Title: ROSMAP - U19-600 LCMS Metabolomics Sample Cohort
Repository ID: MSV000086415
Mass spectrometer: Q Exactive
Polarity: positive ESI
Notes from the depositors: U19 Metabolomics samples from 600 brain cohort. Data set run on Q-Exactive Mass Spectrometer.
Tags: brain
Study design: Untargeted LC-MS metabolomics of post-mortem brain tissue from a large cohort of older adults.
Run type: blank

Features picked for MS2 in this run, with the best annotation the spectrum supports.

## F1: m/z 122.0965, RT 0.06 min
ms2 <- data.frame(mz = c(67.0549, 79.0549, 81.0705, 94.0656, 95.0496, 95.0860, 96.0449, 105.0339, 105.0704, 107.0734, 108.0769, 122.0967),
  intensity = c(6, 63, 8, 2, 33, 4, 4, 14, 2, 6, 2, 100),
  assignment = c("C5H7+ (C3H5N lost)", "C6H7+ (C2H5N lost)", "C6H9+ (C2H3N lost)", NA, NA, "C7H11+ (HCN lost)", NA, NA, NA, NA, NA, "C8H12N+ precursor"))
What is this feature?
Composition C8H12N+; not identified further.

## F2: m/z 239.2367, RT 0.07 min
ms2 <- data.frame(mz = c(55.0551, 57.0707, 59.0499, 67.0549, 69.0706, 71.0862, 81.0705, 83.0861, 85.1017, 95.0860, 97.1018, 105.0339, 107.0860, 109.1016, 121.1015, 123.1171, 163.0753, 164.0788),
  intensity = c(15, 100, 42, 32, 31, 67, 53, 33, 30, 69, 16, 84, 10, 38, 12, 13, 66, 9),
  assignment = c("C4H7+ (C12H24O lost)", "C4H9+ (C12H22O lost)", "C3H7O+ (C13H24 lost)", "C5H7+ (C11H24O lost)", "C5H9+ (C11H22O lost)", "C5H11+ (C11H20O lost)", "C6H9+ (C10H22O lost)", "C6H11+ (C10H20O lost)", "C6H13+ (C10H18O lost)", "C7H11+ (C9H20O lost)", "C7H13+ (C9H18O lost)", NA, "C8H11+ (C8H20O lost)", "C8H13+ (C8H18O lost)", NA, "C9H15+ (C7H16O lost)", NA, NA))
What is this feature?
Composition C16H31O+; not identified further. Likely class: Fatty Acyls.

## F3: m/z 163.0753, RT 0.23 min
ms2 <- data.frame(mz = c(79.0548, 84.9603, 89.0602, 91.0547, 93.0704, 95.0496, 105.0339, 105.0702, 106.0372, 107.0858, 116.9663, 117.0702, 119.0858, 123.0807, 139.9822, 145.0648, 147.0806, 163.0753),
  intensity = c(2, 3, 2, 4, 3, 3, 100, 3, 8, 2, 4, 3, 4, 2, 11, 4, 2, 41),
  assignment = c(NA, NA, NA, NA, NA, NA, "C7H5O+ (C3H6O lost)", NA, NA, NA, NA, NA, NA, NA, NA, NA, NA, "C10H11O2+ precursor"))
Best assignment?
Composition C10H11O2+; not identified further.

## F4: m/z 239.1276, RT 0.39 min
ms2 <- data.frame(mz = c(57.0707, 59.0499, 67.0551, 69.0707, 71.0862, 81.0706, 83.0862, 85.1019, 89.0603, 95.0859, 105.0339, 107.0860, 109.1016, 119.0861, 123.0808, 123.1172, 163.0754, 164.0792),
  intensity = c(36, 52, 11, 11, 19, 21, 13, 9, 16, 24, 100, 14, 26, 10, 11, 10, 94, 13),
  assignment = c("C4H9+ (C9H10O4 lost)", "C3H7O+ (C10H12O3 lost)", "C5H7+ (C8H12O4 lost)", "C5H9+ (C8H10O4 lost)", "C5H11+ (C8H8O4 lost)", "C6H9+ (C7H10O4 lost)", "C6H11+ (C7H8O4 lost)", "C6H13+ (C7H6O4 lost)", "C4H9O2+ (C9H10O2 lost)", "C7H11+ (C6H8O4 lost)", "C7H5O+ (C6H14O3 lost)", "C8H11+ (C5H8O4 lost)", "C8H13+ (C5H6O4 lost)", "C9H11+ (C4H8O4 lost)", "C8H11O+ (C5H8O3 lost)", "C9H15+ (C4H4O4 lost)", "C10H11O2+ (C3H8O2 lost)", NA))
What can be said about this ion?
Likely formula C13H18O4 ([M+H]+, ion C13H19O4+). Likely class: Benzene and substituted derivatives.

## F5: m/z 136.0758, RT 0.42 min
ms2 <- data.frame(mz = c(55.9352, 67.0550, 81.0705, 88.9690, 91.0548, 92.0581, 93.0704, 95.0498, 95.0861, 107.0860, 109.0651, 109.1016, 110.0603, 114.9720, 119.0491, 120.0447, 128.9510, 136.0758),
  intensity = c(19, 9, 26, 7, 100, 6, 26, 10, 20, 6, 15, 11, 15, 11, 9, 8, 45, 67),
  assignment = c(NA, "C5H7+ (C3H3NO lost)", "C6H9+ (C2HNO lost)", NA, "C7H7+ (CH3NO lost)", NA, "C7H9+ (HNCO lost)", "C6H7O+ (C2H3N lost)", NA, NA, "C7H9O+ (HCN lost)", NA, "C6H8NO+ (C2H2 lost)", NA, "C8H7O+ (NH3 lost)", "C7H6NO+ (CH4 lost)", NA, "C8H10NO+ precursor"))
What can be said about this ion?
Composition C8H10NO+; not identified further.

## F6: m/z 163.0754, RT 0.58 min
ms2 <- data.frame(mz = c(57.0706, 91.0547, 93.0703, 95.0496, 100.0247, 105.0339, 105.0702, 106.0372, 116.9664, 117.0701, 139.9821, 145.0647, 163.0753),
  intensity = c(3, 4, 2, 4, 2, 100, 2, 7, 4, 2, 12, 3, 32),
  assignment = c(NA, "C7H7+ (C3H4O2 lost)", NA, "C6H7O+ (C4H4O lost)", NA, "C7H5O+ (C3H6O lost)", NA, NA, NA, NA, NA, NA, "C10H11O2+ precursor"))
Annotation?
Composition C10H11O2+; not identified further.
Candidates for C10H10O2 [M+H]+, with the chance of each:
Allyl benzoate, C=CCOC(=O)c1ccccc1 0.14
Benzoylacetone, CC(=O)CC(=O)c1ccccc1 0.14
none of these 0.72

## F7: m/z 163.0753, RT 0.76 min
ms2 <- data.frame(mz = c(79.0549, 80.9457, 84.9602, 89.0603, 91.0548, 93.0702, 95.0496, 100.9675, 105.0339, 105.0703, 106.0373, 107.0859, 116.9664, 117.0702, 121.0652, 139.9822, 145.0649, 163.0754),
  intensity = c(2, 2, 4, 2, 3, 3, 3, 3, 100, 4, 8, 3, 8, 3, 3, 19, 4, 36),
  assignment = c(NA, NA, NA, NA, NA, NA, NA, NA, "C7H5O+ (C3H6O lost)", NA, NA, NA, NA, NA, NA, NA, NA, "C10H11O2+ precursor"))
What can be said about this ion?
Composition C10H11O2+; not identified further.
Candidates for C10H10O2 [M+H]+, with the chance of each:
Allyl benzoate, C=CCOC(=O)c1ccccc1 0.14
Benzoylacetone, CC(=O)CC(=O)c1ccccc1 0.14
none of these 0.72

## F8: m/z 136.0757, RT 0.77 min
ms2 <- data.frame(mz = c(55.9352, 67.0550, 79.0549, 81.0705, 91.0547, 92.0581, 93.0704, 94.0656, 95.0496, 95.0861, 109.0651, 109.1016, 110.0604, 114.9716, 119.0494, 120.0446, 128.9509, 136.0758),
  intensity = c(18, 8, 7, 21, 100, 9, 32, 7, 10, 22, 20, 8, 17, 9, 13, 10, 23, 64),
  assignment = c(NA, "C5H7+ (C3H3NO lost)", "C6H7+ (C2H3NO lost)", "C6H9+ (C2HNO lost)", "C7H7+ (CH3NO lost)", NA, "C7H9+ (HNCO lost)", "C6H8N+ (C2H2O lost)", "C6H7O+ (C2H3N lost)", NA, "C7H9O+ (HCN lost)", NA, "C6H8NO+ (C2H2 lost)", NA, "C8H7O+ (NH3 lost)", "C7H6NO+ (CH4 lost)", NA, "C8H10NO+ precursor"))
Which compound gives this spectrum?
Composition C8H10NO+; not identified further.

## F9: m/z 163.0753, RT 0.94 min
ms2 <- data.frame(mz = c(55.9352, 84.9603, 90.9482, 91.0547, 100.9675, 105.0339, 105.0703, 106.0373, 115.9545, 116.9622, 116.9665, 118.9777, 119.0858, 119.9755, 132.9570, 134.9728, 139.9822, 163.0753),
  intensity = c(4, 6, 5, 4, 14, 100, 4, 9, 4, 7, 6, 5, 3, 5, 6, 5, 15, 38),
  assignment = c(NA, NA, NA, "C7H7+ (C3H4O2 lost)", NA, "C7H5O+ (C3H6O lost)", NA, NA, NA, NA, NA, NA, NA, NA, NA, NA, NA, "C10H11O2+ precursor"))
What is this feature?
Composition C10H11O2+; not identified further. May be an in-source fragment.

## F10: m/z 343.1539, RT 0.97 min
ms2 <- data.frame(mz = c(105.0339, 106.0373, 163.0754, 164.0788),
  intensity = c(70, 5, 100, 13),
  assignment = c("C7H5O+", NA, "C10H11O2+ (C10H12O3 lost)", NA))
What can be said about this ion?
Composition C20H23O5+; not identified further. Likely class: Benzene and substituted derivatives.

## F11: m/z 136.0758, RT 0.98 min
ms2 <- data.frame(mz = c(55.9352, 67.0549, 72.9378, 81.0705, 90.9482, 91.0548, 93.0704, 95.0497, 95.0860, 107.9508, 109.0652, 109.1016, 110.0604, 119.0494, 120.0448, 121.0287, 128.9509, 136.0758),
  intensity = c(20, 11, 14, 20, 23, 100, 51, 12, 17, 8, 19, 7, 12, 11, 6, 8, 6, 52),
  assignment = c(NA, "C5H7+ (C3H3NO lost)", NA, "C6H9+ (C2HNO lost)", NA, "C7H7+ (CH3NO lost)", "C7H9+ (HNCO lost)", "C6H7O+ (C2H3N lost)", NA, NA, "C7H9O+ (HCN lost)", NA, "C6H8NO+ (C2H2 lost)", "C8H7O+ (NH3 lost)", "C7H6NO+ (CH4 lost)", NA, NA, "C8H10NO+ precursor"))
Identity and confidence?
Composition C8H10NO+; not identified further.

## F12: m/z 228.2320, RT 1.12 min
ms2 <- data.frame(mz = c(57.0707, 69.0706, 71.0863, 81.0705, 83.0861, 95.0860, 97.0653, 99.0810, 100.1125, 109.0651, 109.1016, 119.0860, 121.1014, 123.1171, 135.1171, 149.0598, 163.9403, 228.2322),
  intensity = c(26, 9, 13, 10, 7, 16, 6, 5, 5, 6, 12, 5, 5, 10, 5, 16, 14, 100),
  assignment = c("C4H9+ (C10H21NO lost)", "C5H9+ (C9H21NO lost)", "C5H11+ (C9H19NO lost)", "C6H9+ (C8H21NO lost)", "C6H11+ (C8H19NO lost)", "C7H11+ (C7H19NO lost)", "C6H9O+ (C8H21N lost)", "C6H11O+ (C8H19N lost)", NA, NA, "C8H13+ (C6H17NO lost)", NA, NA, "C9H15+ (C5H15NO lost)", NA, NA, NA, "C14H30NO+ precursor"))
What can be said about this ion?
Composition C14H30NO+; not identified further.

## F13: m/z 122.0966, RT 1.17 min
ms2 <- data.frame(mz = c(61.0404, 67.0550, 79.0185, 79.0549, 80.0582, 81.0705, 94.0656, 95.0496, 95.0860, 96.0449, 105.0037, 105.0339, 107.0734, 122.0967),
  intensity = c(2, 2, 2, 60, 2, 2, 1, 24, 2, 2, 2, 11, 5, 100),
  assignment = c(NA, "C5H7+ (C3H5N lost)", NA, "C6H7+ (C2H5N lost)", NA, "C6H9+ (C2H3N lost)", NA, NA, NA, NA, NA, NA, NA, "C8H12N+ precursor"))
What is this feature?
Composition C8H12N+; not identified further.

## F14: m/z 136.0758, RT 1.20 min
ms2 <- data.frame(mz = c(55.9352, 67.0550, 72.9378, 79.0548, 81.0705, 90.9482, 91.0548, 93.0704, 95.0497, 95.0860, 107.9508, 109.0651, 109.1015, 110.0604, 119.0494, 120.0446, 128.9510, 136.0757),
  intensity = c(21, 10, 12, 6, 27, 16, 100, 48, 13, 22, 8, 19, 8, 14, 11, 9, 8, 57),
  assignment = c(NA, "C5H7+ (C3H3NO lost)", NA, "C6H7+ (C2H3NO lost)", "C6H9+ (C2HNO lost)", NA, "C7H7+ (CH3NO lost)", "C7H9+ (HNCO lost)", "C6H7O+ (C2H3N lost)", NA, NA, "C7H9O+ (HCN lost)", NA, "C6H8NO+ (C2H2 lost)", "C8H7O+ (NH3 lost)", "C7H6NO+ (CH4 lost)", NA, "C8H10NO+ precursor"))
Annotation?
Composition C8H10NO+; not identified further.

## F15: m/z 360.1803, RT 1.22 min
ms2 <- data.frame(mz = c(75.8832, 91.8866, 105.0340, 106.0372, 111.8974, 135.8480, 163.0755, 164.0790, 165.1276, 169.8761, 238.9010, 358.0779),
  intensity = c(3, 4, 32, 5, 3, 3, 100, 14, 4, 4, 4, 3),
  assignment = c(NA, NA, "C7H5O+", NA, NA, NA, "C10H11O2+ (C10H15NO3 lost)", NA, NA, NA, NA, NA))
Which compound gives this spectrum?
Composition C20H26NO5+; not identified further. Another ion of the same compound would help confirm this.

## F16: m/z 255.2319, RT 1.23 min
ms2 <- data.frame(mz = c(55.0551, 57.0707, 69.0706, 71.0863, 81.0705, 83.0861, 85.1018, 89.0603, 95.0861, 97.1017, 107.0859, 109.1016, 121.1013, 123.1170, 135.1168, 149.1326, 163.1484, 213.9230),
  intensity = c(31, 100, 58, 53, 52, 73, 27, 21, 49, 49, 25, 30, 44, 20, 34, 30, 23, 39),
  assignment = c("C4H7+", "C4H9+ (C12H22O2 lost)", "C5H9+ (C11H22O2 lost)", "C5H11+ (C11H20O2 lost)", "C6H9+ (C10H22O2 lost)", "C6H11+ (C10H20O2 lost)", "C6H13+ (C10H18O2 lost)", NA, "C7H11+ (C9H20O2 lost)", "C7H13+ (C9H18O2 lost)", "C8H11+ (C8H20O2 lost)", "C8H13+ (C8H18O2 lost)", NA, "C9H15+ (C7H16O2 lost)", "C10H15+ (C6H16O2 lost)", NA, NA, NA))
Best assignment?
Composition C16H31O2+; not identified further. Likely class: Fatty Acyls.

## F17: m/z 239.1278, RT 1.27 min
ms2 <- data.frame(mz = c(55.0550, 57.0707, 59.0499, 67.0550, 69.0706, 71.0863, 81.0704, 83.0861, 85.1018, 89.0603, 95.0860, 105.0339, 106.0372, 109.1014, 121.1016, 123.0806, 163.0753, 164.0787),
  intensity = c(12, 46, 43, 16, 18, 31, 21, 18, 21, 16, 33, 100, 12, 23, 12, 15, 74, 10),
  assignment = c("C4H7+ (C9H12O4 lost)", "C4H9+ (C9H10O4 lost)", "C3H7O+ (C10H12O3 lost)", "C5H7+ (C8H12O4 lost)", "C5H9+ (C8H10O4 lost)", "C5H11+ (C8H8O4 lost)", "C6H9+ (C7H10O4 lost)", "C6H11+ (C7H8O4 lost)", "C6H13+ (C7H6O4 lost)", "C4H9O2+ (C9H10O2 lost)", "C7H11+ (C6H8O4 lost)", "C7H5O+ (C6H14O3 lost)", NA, "C8H13+ (C5H6O4 lost)", NA, "C8H11O+ (C5H8O3 lost)", "C10H11O2+ (C3H8O2 lost)", NA))
What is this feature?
Likely formula C13H18O4 ([M+H]+, ion C13H19O4+). Likely class: Benzene and substituted derivatives.

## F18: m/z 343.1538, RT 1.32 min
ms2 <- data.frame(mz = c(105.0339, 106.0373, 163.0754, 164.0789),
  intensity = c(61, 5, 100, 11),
  assignment = c("C7H5O+", NA, "C10H11O2+ (C10H12O3 lost)", NA))
Annotation?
Composition C20H23O5+; not identified further. Likely class: Benzene and substituted derivatives.

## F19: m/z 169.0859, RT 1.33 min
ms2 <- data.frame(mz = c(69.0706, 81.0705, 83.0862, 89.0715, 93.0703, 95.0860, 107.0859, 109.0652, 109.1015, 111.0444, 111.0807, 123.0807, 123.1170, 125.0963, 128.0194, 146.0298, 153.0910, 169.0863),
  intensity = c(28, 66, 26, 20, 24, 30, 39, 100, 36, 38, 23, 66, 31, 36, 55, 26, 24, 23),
  assignment = c("C5H9+ (C4H4O3 lost)", "C6H9+ (C3H4O3 lost)", "C6H11+ (C3H2O3 lost)", NA, "C7H9+ (C2H4O3 lost)", "C7H11+ (C2H2O3 lost)", "C8H11+ (CH2O3 lost)", "C7H9O+ (C2H4O2 lost)", NA, "C6H7O2+ (C3H6O lost)", "C7H11O+ (C2H2O2 lost)", "C8H11O+ (CH2O2 lost)", NA, "C8H13O+ (CO2 lost)", NA, NA, NA, "C9H13O3+ precursor"))
Which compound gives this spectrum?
Likely formula C9H12O3 ([M+H]+, ion C9H13O3+).

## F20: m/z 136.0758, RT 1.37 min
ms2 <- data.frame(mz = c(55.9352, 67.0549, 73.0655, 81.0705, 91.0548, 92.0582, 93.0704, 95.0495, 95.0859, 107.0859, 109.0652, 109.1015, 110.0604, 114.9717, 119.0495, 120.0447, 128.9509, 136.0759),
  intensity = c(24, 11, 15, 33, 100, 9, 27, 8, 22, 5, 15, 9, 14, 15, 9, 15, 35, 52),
  assignment = c(NA, "C5H7+ (C3H3NO lost)", NA, "C6H9+ (C2HNO lost)", "C7H7+ (CH3NO lost)", NA, "C7H9+ (HNCO lost)", "C6H7O+ (C2H3N lost)", NA, NA, "C7H9O+ (HCN lost)", NA, "C6H8NO+ (C2H2 lost)", NA, "C8H7O+ (NH3 lost)", "C7H6NO+ (CH4 lost)", NA, "C8H10NO+ precursor"))
What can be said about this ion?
Composition C8H10NO+; not identified further.

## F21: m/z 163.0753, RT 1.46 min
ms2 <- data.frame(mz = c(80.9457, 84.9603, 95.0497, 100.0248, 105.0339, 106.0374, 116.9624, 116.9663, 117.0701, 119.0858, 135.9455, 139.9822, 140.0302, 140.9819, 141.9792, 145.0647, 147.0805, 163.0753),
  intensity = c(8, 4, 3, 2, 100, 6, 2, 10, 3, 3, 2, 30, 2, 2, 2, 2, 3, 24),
  assignment = c(NA, NA, NA, NA, "C7H5O+ (C3H6O lost)", NA, NA, NA, NA, NA, NA, NA, NA, NA, NA, NA, NA, "C10H11O2+ precursor"))
Best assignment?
Composition C10H11O2+; not identified further.
Candidates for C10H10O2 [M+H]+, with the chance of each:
Allyl benzoate, C=CCOC(=O)c1ccccc1 0.14
Benzoylacetone, CC(=O)CC(=O)c1ccccc1 0.14
none of these 0.72

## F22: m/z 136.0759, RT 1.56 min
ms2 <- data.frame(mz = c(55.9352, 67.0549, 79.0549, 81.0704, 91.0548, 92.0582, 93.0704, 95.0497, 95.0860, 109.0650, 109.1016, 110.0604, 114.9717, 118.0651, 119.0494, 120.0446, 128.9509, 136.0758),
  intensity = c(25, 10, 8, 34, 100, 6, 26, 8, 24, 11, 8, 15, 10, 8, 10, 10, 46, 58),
  assignment = c(NA, "C5H7+ (C3H3NO lost)", "C6H7+ (C2H3NO lost)", "C6H9+ (C2HNO lost)", "C7H7+ (CH3NO lost)", NA, "C7H9+ (HNCO lost)", "C6H7O+ (C2H3N lost)", NA, "C7H9O+ (HCN lost)", NA, "C6H8NO+ (C2H2 lost)", NA, "C8H8N+ (H2O lost)", "C8H7O+ (NH3 lost)", "C7H6NO+ (CH4 lost)", NA, "C8H10NO+ precursor"))
Annotation?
Composition C8H10NO+; not identified further.

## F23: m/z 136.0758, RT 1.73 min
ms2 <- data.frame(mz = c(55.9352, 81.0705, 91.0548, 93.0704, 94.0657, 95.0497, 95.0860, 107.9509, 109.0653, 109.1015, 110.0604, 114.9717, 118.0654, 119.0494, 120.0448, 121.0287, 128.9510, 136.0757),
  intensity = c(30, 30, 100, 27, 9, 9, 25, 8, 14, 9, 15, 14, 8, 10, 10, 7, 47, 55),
  assignment = c(NA, "C6H9+ (C2HNO lost)", "C7H7+ (CH3NO lost)", "C7H9+ (HNCO lost)", "C6H8N+ (C2H2O lost)", "C6H7O+ (C2H3N lost)", NA, NA, "C7H9O+ (HCN lost)", NA, "C6H8NO+ (C2H2 lost)", NA, "C8H8N+ (H2O lost)", "C8H7O+ (NH3 lost)", "C7H6NO+ (CH4 lost)", NA, NA, "C8H10NO+ precursor"))
Best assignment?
Composition C8H10NO+; not identified further.

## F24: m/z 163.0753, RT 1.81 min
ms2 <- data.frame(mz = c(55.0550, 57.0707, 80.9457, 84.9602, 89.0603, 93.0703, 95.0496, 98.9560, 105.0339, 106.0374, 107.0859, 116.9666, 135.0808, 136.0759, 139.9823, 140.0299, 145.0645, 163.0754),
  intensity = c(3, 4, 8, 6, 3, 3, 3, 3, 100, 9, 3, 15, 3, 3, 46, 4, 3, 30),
  assignment = c(NA, NA, NA, NA, NA, NA, NA, NA, "C7H5O+ (C3H6O lost)", NA, NA, NA, NA, NA, NA, NA, NA, "C10H11O2+ precursor"))
Annotation?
Composition C10H11O2+; not identified further. May be an in-source fragment.

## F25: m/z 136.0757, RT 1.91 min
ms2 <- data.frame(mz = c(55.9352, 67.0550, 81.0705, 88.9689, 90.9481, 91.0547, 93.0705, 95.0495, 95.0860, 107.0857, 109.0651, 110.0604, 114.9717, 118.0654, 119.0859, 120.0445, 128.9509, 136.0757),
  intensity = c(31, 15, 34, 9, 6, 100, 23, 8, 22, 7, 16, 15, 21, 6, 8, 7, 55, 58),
  assignment = c(NA, "C5H7+ (C3H3NO lost)", "C6H9+ (C2HNO lost)", NA, NA, "C7H7+ (CH3NO lost)", "C7H9+ (HNCO lost)", "C6H7O+ (C2H3N lost)", NA, NA, "C7H9O+ (HCN lost)", "C6H8NO+ (C2H2 lost)", NA, "C8H8N+ (H2O lost)", NA, "C7H6NO+ (CH4 lost)", NA, "C8H10NO+ precursor"))
What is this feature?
Composition C8H10NO+; not identified further.

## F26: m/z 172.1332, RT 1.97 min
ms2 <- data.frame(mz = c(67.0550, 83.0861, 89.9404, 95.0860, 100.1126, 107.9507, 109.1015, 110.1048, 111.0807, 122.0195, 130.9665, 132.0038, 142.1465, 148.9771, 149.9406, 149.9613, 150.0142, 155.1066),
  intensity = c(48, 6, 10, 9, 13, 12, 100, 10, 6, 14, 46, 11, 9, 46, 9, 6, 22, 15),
  assignment = c("C5H7+ (C4H11NO2 lost)", "C6H11+ (C3H7NO2 lost)", NA, "C7H11+ (C2H7NO2 lost)", NA, NA, "C8H13+ (CH5NO2 lost)", NA, "C7H11O+ (C2H7NO lost)", NA, NA, NA, NA, NA, NA, NA, NA, "C9H15O2+ (NH3 lost)"))
Best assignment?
Likely formula C9H14O2 ([M+NH4]+, ion C9H18NO2+).

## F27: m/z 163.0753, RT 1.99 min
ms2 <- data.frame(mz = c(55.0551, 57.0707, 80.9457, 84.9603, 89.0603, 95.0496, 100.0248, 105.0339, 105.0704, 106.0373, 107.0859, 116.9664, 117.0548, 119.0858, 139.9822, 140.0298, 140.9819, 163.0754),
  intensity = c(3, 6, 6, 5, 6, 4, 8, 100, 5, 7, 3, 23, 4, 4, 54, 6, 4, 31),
  assignment = c(NA, NA, NA, NA, NA, NA, NA, "C7H5O+ (C3H6O lost)", "C8H9+ (C2H2O2 lost)", NA, NA, NA, NA, NA, NA, NA, NA, "C10H11O2+ precursor"))
Which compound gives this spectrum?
Composition C10H11O2+; not identified further. May be an in-source fragment.

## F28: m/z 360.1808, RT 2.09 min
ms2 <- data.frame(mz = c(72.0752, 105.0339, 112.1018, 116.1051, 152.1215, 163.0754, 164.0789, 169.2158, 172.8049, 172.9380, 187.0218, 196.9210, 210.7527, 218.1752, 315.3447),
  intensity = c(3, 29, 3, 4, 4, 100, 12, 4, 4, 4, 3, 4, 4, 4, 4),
  assignment = c(NA, "C7H5O+", NA, NA, NA, "C10H11O2+ (C10H15NO3 lost)", NA, NA, NA, NA, NA, NA, NA, NA, NA))
Annotation?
Composition C20H26NO5+; not identified further. Another ion of the same compound would help confirm this.

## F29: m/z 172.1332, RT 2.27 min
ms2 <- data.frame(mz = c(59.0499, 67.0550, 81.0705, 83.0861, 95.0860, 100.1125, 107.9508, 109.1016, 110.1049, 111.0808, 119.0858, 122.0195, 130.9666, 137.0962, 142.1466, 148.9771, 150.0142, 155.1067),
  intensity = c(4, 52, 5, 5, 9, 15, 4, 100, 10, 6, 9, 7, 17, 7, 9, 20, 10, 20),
  assignment = c("C3H7O+ (C6H11NO lost)", "C5H7+ (C4H11NO2 lost)", "C6H9+ (C3H9NO2 lost)", "C6H11+ (C3H7NO2 lost)", "C7H11+ (C2H7NO2 lost)", NA, NA, "C8H13+ (CH5NO2 lost)", NA, "C7H11O+ (C2H7NO lost)", "C9H11+ (2 H2O + NH3 lost)", NA, NA, "C9H13O+ (H2O + NH3 lost)", NA, NA, NA, "C9H15O2+ (NH3 lost)"))
Identity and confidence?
Likely formula C9H14O2 ([M+NH4]+, ion C9H18NO2+).
